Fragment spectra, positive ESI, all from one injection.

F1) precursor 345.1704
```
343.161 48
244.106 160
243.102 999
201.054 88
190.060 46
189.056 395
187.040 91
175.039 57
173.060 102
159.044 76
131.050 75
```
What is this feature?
Ion C20H25O5+, likely [M+H]+ of C20H24O5; structure open. Estimated probability 0.96. RT = 429 s.
Structure candidates for C20H24O5 [M+H]+, most likely first: C=C(C)C(COC(=O)CC(C)C)c1c(OC)ccc2ccc(=O)oc12 7% | COc1ccc2ccc(=O)oc2c1CC=C(C)COC(=O)CC(C)C 5% | none of these 88%
Assigned peaks: 159.044 C10H7O2+ | 173.060 C11H9O2+ | 175.039 C10H7O3+ | 187.040 C11H7O3+ | 201.054 C12H9O3+ | 243.102 C15H15O3+

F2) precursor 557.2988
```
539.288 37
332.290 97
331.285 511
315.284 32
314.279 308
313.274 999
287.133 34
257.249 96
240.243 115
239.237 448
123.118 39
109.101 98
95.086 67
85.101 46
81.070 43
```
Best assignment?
Ion C25H49O11S+, likely [M+H]+ of C25H48O11S; structure open. Estimated probability 0.98. RT = 434 s.
Assigned peaks: 81.070 C6H9+ | 85.101 C6H13+ | 95.086 C7H11+ | 109.101 C8H13+ | 239.237 C16H31O+ | 313.274 C19H37O3+ | 331.285 C19H39O4+

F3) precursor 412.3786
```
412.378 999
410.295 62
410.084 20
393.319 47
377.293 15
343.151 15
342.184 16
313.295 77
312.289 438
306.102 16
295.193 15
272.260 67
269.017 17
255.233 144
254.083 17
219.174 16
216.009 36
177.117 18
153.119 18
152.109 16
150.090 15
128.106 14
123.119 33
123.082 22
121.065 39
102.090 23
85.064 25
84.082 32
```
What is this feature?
Composition C25H50NO3+; not identified further. Estimated probability 0.96. RT = 434 s.
Assigned peaks: 84.082 C5H10N+ | 121.065 C8H9O+ | 255.233 C16H31O2+ | 312.289 C19H38NO2+ | 412.378 C25H50NO3+ (precursor)

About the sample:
Organism or sample type: Citrus sinensis
Mass spectrometer: maXis 4G
Preparation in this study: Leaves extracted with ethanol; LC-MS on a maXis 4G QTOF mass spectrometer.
Extract: ethanol
Material: leaf
Method: maXis 4G LC-MS
Project: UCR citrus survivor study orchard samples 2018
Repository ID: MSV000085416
